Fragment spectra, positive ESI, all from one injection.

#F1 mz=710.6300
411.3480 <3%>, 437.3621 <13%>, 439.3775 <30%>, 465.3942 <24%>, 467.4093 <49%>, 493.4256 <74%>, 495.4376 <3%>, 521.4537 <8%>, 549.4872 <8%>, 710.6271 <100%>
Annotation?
[M+NH4]+ of TG 40:1, C43H80O6 (rule-based lipid annotation). Sum composition; the individual chains are not resolved. Eluted at 9.2 min.
Peak assignments: 411.3480 C25H47O4+; 437.3621 C27H49O4+; 439.3775 C27H51O4+; 465.3942 C29H53O4+; 467.4093 C29H55O4+; 493.4256 C31H57O4+; 495.4376 C31H59O4+; 521.4537 C33H61O4+; 549.4872 C35H65O4+; 710.6271 C43H84NO6+ (precursor)

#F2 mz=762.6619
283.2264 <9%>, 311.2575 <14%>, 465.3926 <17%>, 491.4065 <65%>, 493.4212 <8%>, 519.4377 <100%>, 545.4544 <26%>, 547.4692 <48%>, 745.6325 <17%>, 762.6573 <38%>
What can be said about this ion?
triacylglycerol; TG 44:3; C47H84O6; [M+NH4]+. Eluted at 9.3 min.
Peak assignments: 283.2264 C17H31O3+; 311.2575 C19H35O3+; 465.3926 C29H53O4+; 491.4065 C31H55O4+; 519.4377 C33H59O4+; 545.4544 C35H61O4+; 547.4692 C35H63O4+; 745.6325 C47H85O6+ (NH3 lost); 762.6573 C47H88NO6+ (precursor)

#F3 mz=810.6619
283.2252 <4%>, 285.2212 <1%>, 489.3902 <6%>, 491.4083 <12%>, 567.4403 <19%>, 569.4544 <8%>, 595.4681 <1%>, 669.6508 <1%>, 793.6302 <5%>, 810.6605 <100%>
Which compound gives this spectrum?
[M+NH4]+ of TG 48:7, C51H84O6 (rule-based lipid annotation). Only the total of carbons and double bonds is known. Eluted at 9.2 min.
Peak assignments: 283.2252 C17H31O3+; 285.2212 C20H29O+; 489.3902 C31H53O4+; 491.4083 C31H55O4+; 567.4403 C37H59O4+; 569.4544 C37H61O4+; 595.4681 C39H63O4+; 669.6508 C46H85O2+; 793.6302 C51H85O6+ (NH3 lost); 810.6605 C51H88NO6+ (precursor)

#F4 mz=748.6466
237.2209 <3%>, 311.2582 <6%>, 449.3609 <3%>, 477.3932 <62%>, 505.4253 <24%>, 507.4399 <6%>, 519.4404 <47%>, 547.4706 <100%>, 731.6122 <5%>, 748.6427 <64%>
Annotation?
Lipid: TG 43:3 (C46H82O6, [M+NH4]+). Sum composition; the individual chains are not resolved. Eluted at 9.2 min.
Peak assignments: 311.2582 C19H35O3+; 477.3932 C30H53O4+; 505.4253 C32H57O4+; 507.4399 C32H59O4+; 519.4404 C33H59O4+; 547.4706 C35H63O4+; 748.6427 C46H86NO6+ (precursor)

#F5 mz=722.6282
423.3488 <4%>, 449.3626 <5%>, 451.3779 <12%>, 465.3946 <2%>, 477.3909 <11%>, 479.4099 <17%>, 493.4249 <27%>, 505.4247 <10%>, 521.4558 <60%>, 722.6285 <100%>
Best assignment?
Level 3: TG 41:2 | C44H80O6 | [M+NH4]+. Sum composition; the individual chains are not resolved. Eluted at 9.1 min.
Peak assignments: 423.3488 C26H47O4+; 449.3626 C28H49O4+; 451.3779 C28H51O4+; 477.3909 C30H53O4+; 479.4099 C30H55O4+; 493.4249 C31H57O4+; 505.4247 C32H57O4+; 521.4558 C33H61O4+; 722.6285 C44H84NO6+ (precursor)

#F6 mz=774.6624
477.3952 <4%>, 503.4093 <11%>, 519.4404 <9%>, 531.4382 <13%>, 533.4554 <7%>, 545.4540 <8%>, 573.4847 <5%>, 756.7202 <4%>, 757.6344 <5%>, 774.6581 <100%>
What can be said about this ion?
Ion formula C48H88NO6+; adduct and structure open. Class: Glycerolipids. Eluted at 9.2 min.
Peak assignments: 477.3952 C30H53O4+; 503.4093 C32H55O4+; 519.4404 C33H59O4+; 531.4382 C34H59O4+; 533.4554 C34H61O4+; 545.4540 C35H61O4+; 573.4847 C37H65O4+; 757.6344 C48H85O6+ (NH3 lost); 774.6581 C48H88NO6+ (precursor)

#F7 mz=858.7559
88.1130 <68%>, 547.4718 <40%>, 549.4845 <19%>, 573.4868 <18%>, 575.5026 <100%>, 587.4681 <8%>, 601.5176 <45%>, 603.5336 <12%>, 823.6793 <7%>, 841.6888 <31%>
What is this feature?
Ion formula C54H100NO6+; adduct and structure open. Class: Glycerolipids. Eluted at 9.5 min.
Peak assignments: 547.4718 C35H63O4+; 549.4845 C35H65O4+; 573.4868 C37H65O4+; 575.5026 C37H67O4+; 587.4681 C37H63O5+; 601.5176 C39H69O4+; 603.5336 C39H71O4+

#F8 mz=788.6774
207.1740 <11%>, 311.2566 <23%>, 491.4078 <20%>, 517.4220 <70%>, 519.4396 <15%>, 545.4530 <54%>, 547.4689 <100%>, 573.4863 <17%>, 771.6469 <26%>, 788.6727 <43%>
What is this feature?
Lipid: TG 46:4 (C49H86O6, [M+NH4]+). Eluted at 9.4 min.
Peak assignments: 207.1740 C14H23O+; 311.2566 C19H35O3+; 491.4078 C31H55O4+; 517.4220 C33H57O4+; 519.4396 C33H59O4+; 545.4530 C35H61O4+; 547.4689 C35H63O4+; 573.4863 C37H65O4+; 771.6469 C49H87O6+ (NH3 lost); 788.6727 C49H90NO6+ (precursor)

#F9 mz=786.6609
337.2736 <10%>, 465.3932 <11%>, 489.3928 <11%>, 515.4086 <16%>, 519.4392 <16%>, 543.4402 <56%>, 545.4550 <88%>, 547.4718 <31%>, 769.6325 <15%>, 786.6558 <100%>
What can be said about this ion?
Level 3: TG 46:5 | C49H84O6 | [M+NH4]+. Sum composition; the individual chains are not resolved. Eluted at 9.2 min.
Peak assignments: 337.2736 C21H37O3+; 465.3932 C29H53O4+; 489.3928 C31H53O4+; 515.4086 C33H55O4+; 519.4392 C33H59O4+; 543.4402 C35H59O4+; 545.4550 C35H61O4+; 547.4718 C35H63O4+; 769.6325 C49H85O6+ (NH3 lost); 786.6558 C49H88NO6+ (precursor)

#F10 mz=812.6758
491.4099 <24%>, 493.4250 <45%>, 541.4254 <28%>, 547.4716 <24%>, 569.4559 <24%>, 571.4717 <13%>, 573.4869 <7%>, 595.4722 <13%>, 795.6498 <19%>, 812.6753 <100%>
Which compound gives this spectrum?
Level 3: TG 48:6 | C51H86O6 | [M+NH4]+. Eluted at 9.3 min.
Peak assignments: 491.4099 C31H55O4+; 493.4250 C31H57O4+; 541.4254 C35H57O4+; 547.4716 C35H63O4+; 569.4559 C37H61O4+; 571.4717 C37H63O4+; 573.4869 C37H65O4+; 595.4722 C39H63O4+; 795.6498 C51H87O6+ (NH3 lost); 812.6753 C51H90NO6+ (precursor)

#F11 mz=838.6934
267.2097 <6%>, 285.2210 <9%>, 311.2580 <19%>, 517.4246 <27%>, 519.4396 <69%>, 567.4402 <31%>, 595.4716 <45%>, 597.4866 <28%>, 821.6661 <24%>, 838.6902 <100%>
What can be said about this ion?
Level 3: TG 50:7 | C53H88O6 | [M+NH4]+. Eluted at 9.4 min.
Peak assignments: 267.2097 C20H27+; 285.2210 C20H29O+; 311.2580 C19H35O3+; 517.4246 C33H57O4+; 519.4396 C33H59O4+; 567.4402 C37H59O4+; 595.4716 C39H63O4+; 597.4866 C39H65O4+; 821.6661 C53H89O6+ (NH3 lost); 838.6902 C53H92NO6+ (precursor)

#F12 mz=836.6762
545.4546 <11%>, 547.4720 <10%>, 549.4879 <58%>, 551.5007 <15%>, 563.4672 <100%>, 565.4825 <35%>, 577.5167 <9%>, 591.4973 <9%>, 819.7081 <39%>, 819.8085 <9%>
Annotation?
Tentative composition C53H90NO6+. Eluted at 9.3 min.
Peak assignments: 545.4546 C35H61O4+; 547.4720 C35H63O4+; 549.4879 C35H65O4+; 551.5007 C35H67O4+; 563.4672 C35H63O5+; 565.4825 C35H65O5+; 577.5167 C37H69O4+; 591.4973 C37H67O5+

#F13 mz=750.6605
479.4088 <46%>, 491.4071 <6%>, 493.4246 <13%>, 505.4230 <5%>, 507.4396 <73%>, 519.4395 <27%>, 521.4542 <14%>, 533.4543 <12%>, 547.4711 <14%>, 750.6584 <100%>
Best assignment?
triacylglycerol; TG 43:2; C46H84O6; [M+NH4]+. Sum composition; the individual chains are not resolved. Eluted at 9.4 min.
Peak assignments: 479.4088 C30H55O4+; 491.4071 C31H55O4+; 493.4246 C31H57O4+; 505.4230 C32H57O4+; 507.4396 C32H59O4+; 519.4395 C33H59O4+; 521.4542 C33H61O4+; 533.4543 C34H61O4+; 547.4711 C35H63O4+; 750.6584 C46H88NO6+ (precursor)

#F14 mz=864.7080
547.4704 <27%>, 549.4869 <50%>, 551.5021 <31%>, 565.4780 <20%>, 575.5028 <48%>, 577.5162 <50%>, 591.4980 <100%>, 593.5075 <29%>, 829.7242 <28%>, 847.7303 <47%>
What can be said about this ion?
Likely formula C55H90O6 ([M+NH4]+, ion C55H94NO6+). Class: Glycerolipids. Eluted at 9.3 min.
Peak assignments: 547.4704 C35H63O4+; 549.4869 C35H65O4+; 551.5021 C35H67O4+; 575.5028 C37H67O4+; 577.5162 C37H69O4+; 591.4980 C37H67O5+

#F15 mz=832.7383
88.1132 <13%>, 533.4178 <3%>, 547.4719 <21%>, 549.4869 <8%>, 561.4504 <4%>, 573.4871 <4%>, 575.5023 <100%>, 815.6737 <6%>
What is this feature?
Ion formula C52H98NO6+; adduct and structure open. Class: Glycerolipids. Eluted at 9.4 min.
Peak assignments: 547.4719 C35H63O4+; 549.4869 C35H65O4+; 561.4504 C35H61O5+; 573.4871 C37H65O4+; 575.5023 C37H67O4+

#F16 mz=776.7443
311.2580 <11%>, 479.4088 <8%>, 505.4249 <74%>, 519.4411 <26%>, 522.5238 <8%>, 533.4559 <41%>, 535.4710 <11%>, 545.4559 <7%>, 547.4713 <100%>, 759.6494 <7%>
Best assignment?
Unassigned. Eluted at 9.4 min.

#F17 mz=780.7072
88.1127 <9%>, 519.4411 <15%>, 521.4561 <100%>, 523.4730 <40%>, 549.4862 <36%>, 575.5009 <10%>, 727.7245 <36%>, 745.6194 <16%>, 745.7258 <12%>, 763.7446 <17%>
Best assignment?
Level 3: TG 45:1 | C48H90O6 | [M+NH4]+. Eluted at 9.2 min.
Peak assignments: 88.1127 C5H14N+; 521.4561 C33H61O4+; 523.4730 C33H63O4+; 549.4862 C35H65O4+

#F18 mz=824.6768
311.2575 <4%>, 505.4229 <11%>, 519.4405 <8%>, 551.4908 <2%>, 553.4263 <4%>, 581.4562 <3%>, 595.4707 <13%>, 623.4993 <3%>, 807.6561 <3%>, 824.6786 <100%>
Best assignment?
triacylglycerol; TG 49:7; C52H86O6; [M+NH4]+. Only the total of carbons and double bonds is known. Eluted at 9.3 min.
Peak assignments: 311.2575 C19H35O3+; 505.4229 C32H57O4+; 519.4405 C33H59O4+; 553.4263 C36H57O4+; 581.4562 C38H61O4+; 595.4707 C39H63O4+; 623.4993 C41H67O4+; 824.6786 C52H90NO6+ (precursor)

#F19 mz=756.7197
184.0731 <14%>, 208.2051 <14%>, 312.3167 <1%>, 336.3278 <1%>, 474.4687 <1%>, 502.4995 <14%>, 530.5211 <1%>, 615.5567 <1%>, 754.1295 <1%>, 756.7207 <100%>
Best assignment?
Unassigned. Eluted at 9.4 min.

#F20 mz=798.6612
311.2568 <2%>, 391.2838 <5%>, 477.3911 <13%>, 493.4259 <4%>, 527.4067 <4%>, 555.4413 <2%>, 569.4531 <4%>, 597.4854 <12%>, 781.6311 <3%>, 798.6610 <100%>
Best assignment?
Level 3: TG 47:6 | C50H84O6 | [M+NH4]+. Sum composition; the individual chains are not resolved. Eluted at 9.2 min.
Peak assignments: 311.2568 C19H35O3+; 391.2838 C24H39O4+; 477.3911 C30H53O4+; 493.4259 C31H57O4+; 527.4067 C34H55O4+; 555.4413 C36H59O4+; 569.4531 C37H61O4+; 597.4854 C39H65O4+; 781.6311 C50H85O6+ (NH3 lost); 798.6610 C50H88NO6+ (precursor)

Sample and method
Organism: Aedes albopictus
Method: QTOF positive mode
Material: eggs
Treatment: short day photoperiod (8h light:16h dark), diapause
Time: 11 days post-oviposition
Title: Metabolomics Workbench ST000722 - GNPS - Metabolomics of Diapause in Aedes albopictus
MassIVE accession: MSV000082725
